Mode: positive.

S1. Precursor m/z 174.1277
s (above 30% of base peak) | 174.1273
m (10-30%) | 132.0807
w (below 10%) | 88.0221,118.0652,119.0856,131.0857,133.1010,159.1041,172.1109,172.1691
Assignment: The ion is C12H16N+. Estimated probability 0.99. RT = 3807 s.
Peak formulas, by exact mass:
118.0652 = C8H8N+ (C4H8 lost)
119.0856 = C9H11+ (C3H5N lost)
131.0857 = C10H11+ (C2H5N lost)
132.0807 = C9H10N+ (C3H6 lost)
133.1010 = C10H13+ (C2H3N lost)
159.1041 = C11H13N+•
174.1273 = C12H16N+ precursor

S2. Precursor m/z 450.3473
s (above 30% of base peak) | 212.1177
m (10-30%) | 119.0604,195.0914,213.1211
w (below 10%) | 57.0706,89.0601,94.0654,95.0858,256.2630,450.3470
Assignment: C29H44N3O+; most likely C29H43N3O as [M+H]+. No structure assigned. Estimated probability 0.93. RT = 3808 s.
Peak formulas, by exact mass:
57.0706 = C4H9+
94.0654 = C6H8N+
95.0858 = C7H11+
119.0604 = C7H7N2+
195.0914 = C13H11N2+
212.1177 = C13H14N3+
256.2630 = C16H34NO+
450.3470 = C29H44N3O+ precursor
Structure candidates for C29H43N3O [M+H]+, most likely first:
CCCCCCCCCCCCCCCC(=O)NC(=Nc1ccccc1)Nc1ccccc1 (in silico) 22%
other 78%

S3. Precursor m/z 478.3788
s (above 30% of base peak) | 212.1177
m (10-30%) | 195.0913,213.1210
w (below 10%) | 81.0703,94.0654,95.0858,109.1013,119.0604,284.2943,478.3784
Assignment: C31H48N3O+; most likely C31H47N3O as [M+H]+. No structure assigned. Class: Benzene and substituted derivatives. Estimated probability 0.91. RT = 3808 s.
Peak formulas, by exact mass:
81.0703 = C6H9+
94.0654 = C6H8N+
95.0858 = C7H11+
109.1013 = C8H13+
119.0604 = C7H7N2+
195.0913 = C13H11N2+
212.1177 = C13H14N3+
284.2943 = C18H38NO+
478.3784 = C31H48N3O+ precursor
Structure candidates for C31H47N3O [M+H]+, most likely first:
CCCCCCCCCCCCCCCCCC(=O)NC(=Nc1ccccc1)Nc1ccccc1 (in silico) 20%
other 80%

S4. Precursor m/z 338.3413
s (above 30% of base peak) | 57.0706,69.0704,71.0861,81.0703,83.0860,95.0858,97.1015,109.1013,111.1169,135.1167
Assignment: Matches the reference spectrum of FA 22:1 amide: C22H43NO, ion [M+H]+. Belongs to fatty acid amide. RT = 3810 s.
Peak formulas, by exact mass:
57.0706 = C4H9+
69.0704 = C5H9+
71.0861 = C5H11+
81.0703 = C6H9+
83.0860 = C6H11+
95.0858 = C7H11+
97.1015 = C7H13+
109.1013 = C8H13+
111.1169 = C8H15+
135.1167 = C10H15+

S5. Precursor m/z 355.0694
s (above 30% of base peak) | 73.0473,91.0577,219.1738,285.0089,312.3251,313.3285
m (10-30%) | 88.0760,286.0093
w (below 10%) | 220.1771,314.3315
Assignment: Unknown. RT = 3813 s

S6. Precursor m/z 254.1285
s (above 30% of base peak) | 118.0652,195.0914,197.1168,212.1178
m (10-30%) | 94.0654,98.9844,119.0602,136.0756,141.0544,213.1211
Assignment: C15H16N3O+; most likely C15H15N3O as [M+H]+. No structure assigned. Class: Benzene and substituted derivatives. Estimated probability 0.93. RT = 3814 s.
Peak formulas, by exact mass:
94.0654 = C6H8N+
118.0652 = C8H8N+
119.0602 = C7H7N2+
136.0756 = C8H10NO+
195.0914 = C13H11N2+ (C2H5NO lost)
212.1178 = C13H14N3+ (C2H2O lost)
Structure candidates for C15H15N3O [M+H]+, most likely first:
N-(N,N'-diphenylcarbamimidoyl)acetamide, CC(=O)NC(=Nc1ccccc1)Nc1ccccc1 14%
CC(=O)N(C(N)=Nc1ccccc1)c1ccccc1 (in silico) 4%
other 82%

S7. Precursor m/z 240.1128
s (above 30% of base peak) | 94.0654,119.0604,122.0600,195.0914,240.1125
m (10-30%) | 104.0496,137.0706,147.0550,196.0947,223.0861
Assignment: C14H14N3O+; most likely C14H13N3O as [M+H]+. No structure assigned. Estimated probability 0.93. RT = 3817 s.
Peak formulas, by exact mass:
94.0654 = C6H8N+
104.0496 = C7H6N+
119.0604 = C7H7N2+
122.0600 = C7H8NO+
137.0706 = C7H9N2O+
147.0550 = C8H7N2O+ (C6H7N lost)
195.0914 = C13H11N2+ (CH3NO lost)
223.0861 = C14H11N2O+ (NH3 lost)
240.1125 = C14H14N3O+ precursor

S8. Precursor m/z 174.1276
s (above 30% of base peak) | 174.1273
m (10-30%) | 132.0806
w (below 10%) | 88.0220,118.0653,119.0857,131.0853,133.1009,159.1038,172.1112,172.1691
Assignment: The ion is C12H16N+. Estimated probability 0.99. RT = 3818 s.
Peak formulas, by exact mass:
118.0653 = C8H8N+ (C4H8 lost)
119.0857 = C9H11+ (C3H5N lost)
131.0853 = C10H11+ (C2H5N lost)
132.0806 = C9H10N+ (C3H6 lost)
133.1009 = C10H13+ (C2H3N lost)
159.1038 = C11H13N+•
174.1273 = C12H16N+ precursor

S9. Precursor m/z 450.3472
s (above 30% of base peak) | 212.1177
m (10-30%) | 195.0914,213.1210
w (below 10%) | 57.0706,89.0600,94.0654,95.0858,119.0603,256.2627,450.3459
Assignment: C29H44N3O+; most likely C29H43N3O as [M+H]+. No structure assigned. Estimated probability 0.93. RT = 3818 s.
Peak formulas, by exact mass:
57.0706 = C4H9+
94.0654 = C6H8N+
95.0858 = C7H11+
119.0603 = C7H7N2+
195.0914 = C13H11N2+
212.1177 = C13H14N3+
450.3459 = C29H44N3O+ precursor
Structure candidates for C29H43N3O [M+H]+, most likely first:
CCCCCCCCCCCCCCCC(=O)NC(=Nc1ccccc1)Nc1ccccc1 (in silico) 22%
other 78%

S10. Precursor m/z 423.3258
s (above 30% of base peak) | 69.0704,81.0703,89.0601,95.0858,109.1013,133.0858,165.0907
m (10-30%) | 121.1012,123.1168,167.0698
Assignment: The ion is C29H43O2+. Class: Prenol lipids. Estimated probability 1.00. RT = 3821 s.
Peak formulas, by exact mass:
69.0704 = C5H9+
81.0703 = C6H9+
95.0858 = C7H11+
109.1013 = C8H13+
121.1012 = C9H13+
123.1168 = C9H15+
165.0907 = C10H13O2+
Structure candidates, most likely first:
Vatiquinone, CC(C)=CCCC(C)=CCCC(C)=CCCC(C)(O)CCC1=C(C)C(=O)C(C)=C(C)C1=O as [M+H-H2O]+ 30%
CC(C)=CCCC(C)=CC=CC(C)=CCCC1(C)CCc2c(C)c(O)c(C)c(C)c2O1 as [M+H]+ 10%
other 60%

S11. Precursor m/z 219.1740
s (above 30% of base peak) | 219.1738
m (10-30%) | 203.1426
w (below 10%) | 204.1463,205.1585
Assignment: The ion is C15H23O+. May be an in-source fragment. Estimated probability 0.99. RT = 3822 s.
Peak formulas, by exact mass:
203.1426 = C14H19O+ (CH4 lost)
205.1585 = C14H21O+ (CH2 lost)
219.1738 = C15H23O+ precursor

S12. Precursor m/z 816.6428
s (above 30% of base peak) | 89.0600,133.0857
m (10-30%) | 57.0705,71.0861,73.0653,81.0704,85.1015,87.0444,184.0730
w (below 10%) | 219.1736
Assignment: C42H90NO13+; most likely C42H86O13 as [M+NH4]+. No structure assigned. Class: Organooxygen compounds. Estimated probability 0.94. RT = 3824 s.
Peak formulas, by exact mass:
57.0705 = C4H9+
71.0861 = C5H11+
73.0653 = C4H9O+
81.0704 = C6H9+
85.1015 = C6H13+
87.0444 = C4H7O2+
89.0600 = C4H9O2+
133.0857 = C6H13O3+
184.0730 = C9H12O4+•
219.1736 = C15H23O+
Structure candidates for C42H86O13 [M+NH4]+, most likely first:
CCCCCCCCCCCCCCCCCCOCCOCCOCCOCCOCCOCCOCCOCCOCCOCCOCCOCCO 49%
other 51%

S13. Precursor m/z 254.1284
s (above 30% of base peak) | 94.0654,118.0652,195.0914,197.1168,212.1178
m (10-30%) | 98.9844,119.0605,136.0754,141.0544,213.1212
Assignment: C15H16N3O+; most likely C15H15N3O as [M+H]+. No structure assigned. Class: Benzene and substituted derivatives. Estimated probability 0.93. RT = 3826 s.
Peak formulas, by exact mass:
94.0654 = C6H8N+
118.0652 = C8H8N+
119.0605 = C7H7N2+
136.0754 = C8H10NO+
195.0914 = C13H11N2+ (C2H5NO lost)
212.1178 = C13H14N3+ (C2H2O lost)
Structure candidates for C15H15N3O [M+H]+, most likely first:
N-(N,N'-diphenylcarbamimidoyl)acetamide, CC(=O)NC(=Nc1ccccc1)Nc1ccccc1 14%
CC(=O)N(C(N)=Nc1ccccc1)c1ccccc1 (in silico) 4%
other 82%

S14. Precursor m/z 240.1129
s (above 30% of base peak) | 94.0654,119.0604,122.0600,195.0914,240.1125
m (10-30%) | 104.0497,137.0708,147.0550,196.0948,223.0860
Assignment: C14H14N3O+; most likely C14H13N3O as [M+H]+. No structure assigned. Estimated probability 0.92. RT = 3827 s.
Peak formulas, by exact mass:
94.0654 = C6H8N+
104.0497 = C7H6N+
119.0604 = C7H7N2+
122.0600 = C7H8NO+
137.0708 = C7H9N2O+
147.0550 = C8H7N2O+ (C6H7N lost)
195.0914 = C13H11N2+ (CH3NO lost)
223.0860 = C14H11N2O+ (NH3 lost)
240.1125 = C14H14N3O+ precursor

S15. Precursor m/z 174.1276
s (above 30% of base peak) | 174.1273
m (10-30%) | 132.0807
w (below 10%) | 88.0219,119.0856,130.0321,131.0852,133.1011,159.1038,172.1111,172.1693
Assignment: The ion is C12H16N+. Estimated probability 0.99. RT = 3828 s.
Peak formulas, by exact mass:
119.0856 = C9H11+ (C3H5N lost)
131.0852 = C10H11+ (C2H5N lost)
132.0807 = C9H10N+ (C3H6 lost)
133.1011 = C10H13+ (C2H3N lost)
159.1038 = C11H13N+•
174.1273 = C12H16N+ precursor

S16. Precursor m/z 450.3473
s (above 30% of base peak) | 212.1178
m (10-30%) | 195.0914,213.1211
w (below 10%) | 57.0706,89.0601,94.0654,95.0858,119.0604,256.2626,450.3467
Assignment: C29H44N3O+; most likely C29H43N3O as [M+H]+. No structure assigned. Estimated probability 0.93. RT = 3829 s.
Peak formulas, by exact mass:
57.0706 = C4H9+
94.0654 = C6H8N+
95.0858 = C7H11+
119.0604 = C7H7N2+
195.0914 = C13H11N2+
212.1178 = C13H14N3+
450.3467 = C29H44N3O+ precursor
Structure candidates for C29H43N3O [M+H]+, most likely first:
CCCCCCCCCCCCCCCC(=O)NC(=Nc1ccccc1)Nc1ccccc1 (in silico) 22%
other 78%

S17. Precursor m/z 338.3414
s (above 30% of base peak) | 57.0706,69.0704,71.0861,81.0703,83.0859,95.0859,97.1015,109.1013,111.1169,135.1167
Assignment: [M+H]+ of FA 22:1 amide, C22H43NO; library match, given at the level the spectrum supports. Compound class: fatty acid amide. RT = 3831 s.
Peak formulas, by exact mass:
57.0706 = C4H9+
69.0704 = C5H9+
71.0861 = C5H11+
81.0703 = C6H9+
83.0859 = C6H11+
95.0859 = C7H11+
97.1015 = C7H13+
109.1013 = C8H13+
111.1169 = C8H15+
135.1167 = C10H15+

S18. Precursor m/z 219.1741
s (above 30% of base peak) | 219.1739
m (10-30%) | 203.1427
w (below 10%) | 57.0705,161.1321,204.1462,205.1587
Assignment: The ion is C15H23O+. May be an in-source fragment. Estimated probability 1.00. RT = 3832 s.
Peak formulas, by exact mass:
57.0705 = C4H9+
161.1321 = C12H17+ (C3H6O lost)
203.1427 = C14H19O+ (CH4 lost)
205.1587 = C14H21O+ (CH2 lost)
219.1739 = C15H23O+ precursor

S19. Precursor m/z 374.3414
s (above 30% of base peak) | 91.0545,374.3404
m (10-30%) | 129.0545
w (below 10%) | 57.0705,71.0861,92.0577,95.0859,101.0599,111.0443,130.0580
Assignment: The ion is C25H44NO+. Class: Fatty Acyls. Estimated probability 1.00. RT = 3833 s.
Peak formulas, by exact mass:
57.0705 = C4H9+
71.0861 = C5H11+
91.0545 = C7H7+
95.0859 = C7H11+
374.3404 = C25H44NO+ precursor

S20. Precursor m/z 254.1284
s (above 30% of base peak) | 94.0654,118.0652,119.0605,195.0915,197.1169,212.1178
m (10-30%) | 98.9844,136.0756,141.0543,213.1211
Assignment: C15H16N3O+; most likely C15H15N3O as [M+H]+. No structure assigned. Class: Benzene and substituted derivatives. Estimated probability 0.93. RT = 3836 s.
Peak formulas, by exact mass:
94.0654 = C6H8N+
118.0652 = C8H8N+
119.0605 = C7H7N2+
136.0756 = C8H10NO+
195.0915 = C13H11N2+ (C2H5NO lost)
212.1178 = C13H14N3+ (C2H2O lost)
Structure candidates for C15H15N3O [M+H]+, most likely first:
N-(N,N'-diphenylcarbamimidoyl)acetamide, CC(=O)NC(=Nc1ccccc1)Nc1ccccc1 14%
CC(=O)N(C(N)=Nc1ccccc1)c1ccccc1 (in silico) 4%
other 82%

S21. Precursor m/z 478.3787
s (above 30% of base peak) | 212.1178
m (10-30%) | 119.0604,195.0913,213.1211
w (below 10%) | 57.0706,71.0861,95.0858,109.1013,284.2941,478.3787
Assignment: C31H48N3O+; most likely C31H47N3O as [M+H]+. No structure assigned. Class: Benzene and substituted derivatives. Estimated probability 0.90. RT = 3838 s.
Peak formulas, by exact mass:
57.0706 = C4H9+
71.0861 = C5H11+
95.0858 = C7H11+
109.1013 = C8H13+
119.0604 = C7H7N2+
195.0913 = C13H11N2+
212.1178 = C13H14N3+
284.2941 = C18H38NO+
478.3787 = C31H48N3O+ precursor
Structure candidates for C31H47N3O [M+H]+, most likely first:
CCCCCCCCCCCCCCCCCC(=O)NC(=Nc1ccccc1)Nc1ccccc1 (in silico) 20%
other 80%

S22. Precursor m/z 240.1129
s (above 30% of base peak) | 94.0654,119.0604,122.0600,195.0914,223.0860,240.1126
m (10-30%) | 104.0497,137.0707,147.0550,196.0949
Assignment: The ion is C14H14N3O+. Estimated probability 0.99. RT = 3838 s.
Peak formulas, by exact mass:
94.0654 = C6H8N+
104.0497 = C7H6N+
119.0604 = C7H7N2+
122.0600 = C7H8NO+
137.0707 = C7H9N2O+
147.0550 = C8H7N2O+ (C6H7N lost)
195.0914 = C13H11N2+ (CH3NO lost)
223.0860 = C14H11N2O+ (NH3 lost)
240.1126 = C14H14N3O+ precursor

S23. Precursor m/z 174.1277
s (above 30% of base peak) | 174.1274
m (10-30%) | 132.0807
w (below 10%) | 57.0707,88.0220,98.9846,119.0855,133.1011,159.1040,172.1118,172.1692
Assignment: The ion is C12H16N+. Estimated probability 0.99. RT = 3839 s.
Peak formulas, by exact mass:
57.0707 = C4H9+
119.0855 = C9H11+ (C3H5N lost)
132.0807 = C9H10N+ (C3H6 lost)
133.1011 = C10H13+ (C2H3N lost)
159.1040 = C11H13N+•
174.1274 = C12H16N+ precursor

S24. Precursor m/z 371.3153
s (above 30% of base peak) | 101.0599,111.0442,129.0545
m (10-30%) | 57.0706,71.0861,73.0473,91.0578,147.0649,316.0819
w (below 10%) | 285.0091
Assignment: Level 3: C22H42O4 | [M+H]+ | Di(2-ethylhexyl) adipate or isomer | CCCCC(CC)COC(=O)CCCCC(=O)OCC(CC)CCCC. (Lipids and lipid-like molecules / Fatty Acyls). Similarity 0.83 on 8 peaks. RT = 3840 s.
Peak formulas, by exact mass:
57.0706 = C4H9+
71.0861 = C5H11+
101.0599 = C5H9O2+
111.0442 = C6H7O2+
129.0545 = C6H9O3+
147.0649 = C6H11O4+

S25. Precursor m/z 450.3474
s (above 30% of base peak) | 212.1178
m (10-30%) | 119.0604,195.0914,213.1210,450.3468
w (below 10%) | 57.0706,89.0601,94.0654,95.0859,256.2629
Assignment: C29H44N3O+; most likely C29H43N3O as [M+H]+. No structure assigned. Estimated probability 0.93. RT = 3840 s.
Peak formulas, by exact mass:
57.0706 = C4H9+
94.0654 = C6H8N+
95.0859 = C7H11+
119.0604 = C7H7N2+
195.0914 = C13H11N2+
212.1178 = C13H14N3+
256.2629 = C16H34NO+
450.3468 = C29H44N3O+ precursor
Structure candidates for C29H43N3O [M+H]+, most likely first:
CCCCCCCCCCCCCCCC(=O)NC(=Nc1ccccc1)Nc1ccccc1 (in silico) 22%
other 78%

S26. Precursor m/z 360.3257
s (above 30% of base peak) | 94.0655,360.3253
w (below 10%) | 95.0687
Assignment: C24H42NO+; most likely C24H41NO as [M+H]+. No structure assigned. Estimated probability 0.82. RT = 3841 s.
Peak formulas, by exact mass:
94.0655 = C6H8N+
360.3253 = C24H42NO+ precursor
Structure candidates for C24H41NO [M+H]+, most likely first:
N-phenyloctadecanamide, CCCCCCCCCCCCCCCCCC(=O)Nc1ccccc1 11%
N,N-bis(prop-1-ynyl)octadecanamide, CC#CN(C#CC)C(=O)CCCCCCCCCCCCCCCCC 6%
other 83%

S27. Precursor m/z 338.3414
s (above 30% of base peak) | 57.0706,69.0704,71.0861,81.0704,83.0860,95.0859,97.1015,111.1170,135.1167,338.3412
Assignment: FA 22:1 amide, C22H43NO, [M+H]+ (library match). Compound class: fatty acid amide. RT = 3842 s.
Peak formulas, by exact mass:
57.0706 = C4H9+
69.0704 = C5H9+
71.0861 = C5H11+
81.0704 = C6H9+
83.0860 = C6H11+
95.0859 = C7H11+
97.1015 = C7H13+
111.1170 = C8H15+
135.1167 = C10H15+
338.3412 = C22H44NO+ precursor

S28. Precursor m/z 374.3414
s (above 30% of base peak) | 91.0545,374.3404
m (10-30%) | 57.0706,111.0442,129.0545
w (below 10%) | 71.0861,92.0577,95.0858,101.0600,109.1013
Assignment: The ion is C25H44NO+. Estimated probability 0.99. RT = 3844 s.
Peak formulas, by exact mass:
57.0706 = C4H9+
71.0861 = C5H11+
91.0545 = C7H7+
95.0858 = C7H11+
109.1013 = C8H13+
374.3404 = C25H44NO+ precursor

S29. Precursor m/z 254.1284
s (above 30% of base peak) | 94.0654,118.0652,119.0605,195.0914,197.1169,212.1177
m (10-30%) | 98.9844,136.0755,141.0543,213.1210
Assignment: C15H16N3O+; most likely C15H15N3O as [M+H]+. No structure assigned. Estimated probability 0.93. RT = 3847 s.
Peak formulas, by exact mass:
94.0654 = C6H8N+
118.0652 = C8H8N+
119.0605 = C7H7N2+
136.0755 = C8H10NO+
195.0914 = C13H11N2+ (C2H5NO lost)
212.1177 = C13H14N3+ (C2H2O lost)
Structure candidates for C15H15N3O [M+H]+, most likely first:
N-(N,N'-diphenylcarbamimidoyl)acetamide, CC(=O)NC(=Nc1ccccc1)Nc1ccccc1 14%
CC(=O)N(C(N)=Nc1ccccc1)c1ccccc1 (in silico) 4%
other 82%

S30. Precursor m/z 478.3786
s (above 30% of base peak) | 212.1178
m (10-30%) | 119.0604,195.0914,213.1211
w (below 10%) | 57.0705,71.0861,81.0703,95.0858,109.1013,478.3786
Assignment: C31H48N3O+; most likely C31H47N3O as [M+H]+. No structure assigned. Estimated probability 0.91. RT = 3848 s.
Peak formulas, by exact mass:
57.0705 = C4H9+
71.0861 = C5H11+
81.0703 = C6H9+
95.0858 = C7H11+
109.1013 = C8H13+
119.0604 = C7H7N2+
195.0914 = C13H11N2+
212.1178 = C13H14N3+
478.3786 = C31H48N3O+ precursor
Structure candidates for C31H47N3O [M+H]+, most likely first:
CCCCCCCCCCCCCCCCCC(=O)NC(=Nc1ccccc1)Nc1ccccc1 (in silico) 20%
other 80%

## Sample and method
Organism: Nelumbo nucifera
Mass spectrometer: Q Exactive
Study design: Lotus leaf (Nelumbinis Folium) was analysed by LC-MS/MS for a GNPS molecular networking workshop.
Material: leaf
Method: Q Exactive
Project: Workshop molecular network
Keywords: Lotus leaf (Nelumbinis Folium), GNPS
